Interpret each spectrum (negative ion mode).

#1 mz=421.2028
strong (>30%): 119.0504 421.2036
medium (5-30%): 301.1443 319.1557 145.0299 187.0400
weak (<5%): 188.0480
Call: Main product ions: 319.1557 C18H23O5-, 301.1443 C18H21O4-, 187.0400 C11H7O3-, 145.0299 C9H5O2-, 119.0504 C8H7O-. C26H29O5-; most likely C26H30O5 as [M-H]-. No structure assigned. Energy setting: 27.5.

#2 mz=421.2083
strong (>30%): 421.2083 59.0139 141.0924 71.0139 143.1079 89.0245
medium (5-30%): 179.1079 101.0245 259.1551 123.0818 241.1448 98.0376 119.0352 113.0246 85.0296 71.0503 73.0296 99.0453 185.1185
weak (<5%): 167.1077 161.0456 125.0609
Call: C19H33O10-; most likely C19H34O10 as [M-H]-. No structure assigned. Energy setting: 27.5.

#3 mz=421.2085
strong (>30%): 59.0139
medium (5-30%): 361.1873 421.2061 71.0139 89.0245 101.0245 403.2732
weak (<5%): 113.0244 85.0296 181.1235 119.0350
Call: The ion is C19H33O10-. Energy setting: 27.5.

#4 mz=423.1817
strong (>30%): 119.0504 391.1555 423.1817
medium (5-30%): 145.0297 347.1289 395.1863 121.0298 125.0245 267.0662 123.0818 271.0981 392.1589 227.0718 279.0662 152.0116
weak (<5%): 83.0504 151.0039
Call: Fragments: 395.1863 C24H27O5-, 391.1555 C24H23O5-, 347.1289 C22H19O4-, 145.0297 C9H5O2-, 121.0298 C7H5O2-, 119.0504 C8H7O-. C25H27O6-; most likely C25H28O6 as [M-H]-. No structure assigned. Energy setting: 27.5.

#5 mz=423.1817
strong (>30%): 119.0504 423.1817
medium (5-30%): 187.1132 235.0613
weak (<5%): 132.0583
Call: C25H27O6-; most likely C25H28O6 as [M-H]-. No structure assigned. Energy setting: 27.5.

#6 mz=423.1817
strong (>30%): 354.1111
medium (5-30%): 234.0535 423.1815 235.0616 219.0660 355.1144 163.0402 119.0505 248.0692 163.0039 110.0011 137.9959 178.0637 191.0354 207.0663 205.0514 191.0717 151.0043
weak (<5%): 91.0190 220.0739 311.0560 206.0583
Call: Peaks explained: 235.0616 C12H11O5-, 219.0660 C12H11O4-, 163.0402 C9H7O3-, 119.0505 C8H7O-. C25H27O6-; most likely C25H28O6 as [M-H]-. No structure assigned. Energy setting: 27.5.
Chance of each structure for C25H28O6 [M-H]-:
CC(C)=CCOc1ccc(C2CC(=O)c3c(O)c(O)c(O)c(CC=C(C)C)c3O2)cc1 (in silico): 0.13
CC(C)=CCOc1ccc(C2CC(=O)c3c(O)c(CC=C(C)C)c(O)c(O)c3O2)cc1 (in silico): 0.04
none of these: 0.83

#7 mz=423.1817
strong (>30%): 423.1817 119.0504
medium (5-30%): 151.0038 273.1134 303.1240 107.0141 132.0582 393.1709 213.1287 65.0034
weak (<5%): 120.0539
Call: C25H27O6-; most likely C25H28O6 as [M-H]-. No structure assigned. Energy setting: 27.5.

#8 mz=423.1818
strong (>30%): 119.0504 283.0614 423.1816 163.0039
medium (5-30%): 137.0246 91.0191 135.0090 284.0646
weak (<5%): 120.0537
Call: C25H27O6-; most likely C25H28O6 as [M-H]-. No structure assigned. Energy setting: 27.5.
Chance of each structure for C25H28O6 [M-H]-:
CC(C)=CCCC1(C)Oc2ccc(C(=O)C=Cc3ccc(O)cc3)c(O)c2C(O)C1O (in silico): 0.08
CC(C)=CCCC(C)(O)C1Oc2ccc(C(=O)C=Cc3ccc(O)cc3)c(O)c2C1O (in silico): 0.03
none of these: 0.89

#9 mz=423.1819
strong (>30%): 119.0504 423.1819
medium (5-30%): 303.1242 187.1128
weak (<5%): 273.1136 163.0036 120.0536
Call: Fragments: 303.1242 C17H19O5-, 119.0504 C8H7O-. C25H27O6-; most likely C25H28O6 as [M-H]-. No structure assigned. Energy setting: 27.5.

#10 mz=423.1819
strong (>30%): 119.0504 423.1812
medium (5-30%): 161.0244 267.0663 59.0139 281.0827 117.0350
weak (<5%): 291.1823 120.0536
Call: Peaks explained: 281.0827 C17H13O4-, 267.0663 C16H11O4-, 161.0244 C9H5O3-, 119.0504 C8H7O-, 117.0350 C8H5O-, 59.0139 C2H3O2-. C25H27O6-; most likely C25H28O6 as [M-H]-. No structure assigned. Energy setting: 27.5.

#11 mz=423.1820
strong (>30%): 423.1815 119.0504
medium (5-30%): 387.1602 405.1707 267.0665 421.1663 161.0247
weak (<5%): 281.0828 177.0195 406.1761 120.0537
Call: Fragment formulas: 387.1602 C25H23O4-, 119.0504 C8H7O-. C25H27O6-; most likely C25H28O6 as [M-H]-. No structure assigned. Energy setting: 27.5.

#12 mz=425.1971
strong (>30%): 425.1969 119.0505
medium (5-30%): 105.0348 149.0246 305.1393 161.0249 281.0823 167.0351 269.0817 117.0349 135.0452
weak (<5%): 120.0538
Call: The ion is C25H29O6-. Energy setting: 27.5.

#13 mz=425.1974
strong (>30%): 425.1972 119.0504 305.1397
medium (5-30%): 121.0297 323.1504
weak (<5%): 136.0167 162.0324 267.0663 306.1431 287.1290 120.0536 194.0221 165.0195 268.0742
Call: Peaks explained: 305.1397 C17H21O5-, 121.0297 C7H5O2-, 119.0504 C8H7O-. The ion is C25H29O6-. Energy setting: 27.5.

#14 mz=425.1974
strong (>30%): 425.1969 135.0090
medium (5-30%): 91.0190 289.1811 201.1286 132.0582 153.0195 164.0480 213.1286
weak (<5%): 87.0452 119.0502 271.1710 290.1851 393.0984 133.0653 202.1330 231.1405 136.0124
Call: Main product ions: 289.1811 C18H25O3-, 213.1286 C15H17O-, 201.1286 C14H17O-, 153.0195 C7H5O4-. The ion is C25H29O6-. Energy setting: 27.5.

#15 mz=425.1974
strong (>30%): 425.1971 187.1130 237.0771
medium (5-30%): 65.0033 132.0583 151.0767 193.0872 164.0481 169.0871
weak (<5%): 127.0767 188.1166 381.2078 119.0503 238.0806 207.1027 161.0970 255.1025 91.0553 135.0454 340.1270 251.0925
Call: The ion is C25H29O6-. Energy setting: 27.5.

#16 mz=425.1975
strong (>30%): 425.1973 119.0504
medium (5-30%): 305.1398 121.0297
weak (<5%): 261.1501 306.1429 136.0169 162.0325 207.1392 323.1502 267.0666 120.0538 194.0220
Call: The ion is C25H29O6-. Energy setting: 27.5.

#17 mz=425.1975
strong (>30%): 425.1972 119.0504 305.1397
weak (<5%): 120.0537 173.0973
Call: Fragments: 305.1397 C17H21O5-, 173.0973 C12H13O-, 119.0504 C8H7O-. The ion is C25H29O6-. Energy setting: 27.5.

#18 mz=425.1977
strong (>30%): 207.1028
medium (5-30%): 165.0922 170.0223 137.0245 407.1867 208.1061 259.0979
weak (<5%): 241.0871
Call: Ion formula probably C25H29O6-. Energy setting: 27.5.

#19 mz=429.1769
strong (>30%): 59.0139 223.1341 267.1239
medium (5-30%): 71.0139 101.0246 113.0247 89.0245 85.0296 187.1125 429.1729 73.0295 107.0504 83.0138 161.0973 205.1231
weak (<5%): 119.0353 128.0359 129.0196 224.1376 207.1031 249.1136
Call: C20H29O10-; most likely C20H30O10 as [M-H]-. No structure assigned. Energy setting: 27.5.

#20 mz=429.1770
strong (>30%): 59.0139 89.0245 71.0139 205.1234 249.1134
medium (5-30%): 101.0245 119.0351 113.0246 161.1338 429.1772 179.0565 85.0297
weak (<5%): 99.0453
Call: Fragments: 89.0245 C3H5O3-, 59.0139 C2H3O2-. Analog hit: 12:4+3O fatty acyl hexoside | O=C(O)CC1CCC(=O)C1CC=CCCOC1OC(CO)C(O)C(O)C1O | [M-H]- | delta +42.0106 | +C2H2O. 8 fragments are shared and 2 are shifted. That gives C20H30O10 ([M-H]-). Most simply an acetyl group added, position undetermined. The formula is firmer than the structure. Energy setting: 27.5.

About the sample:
Organism listed for the study: Rhynchosia volubilis
MS platform: Q Exactive
Data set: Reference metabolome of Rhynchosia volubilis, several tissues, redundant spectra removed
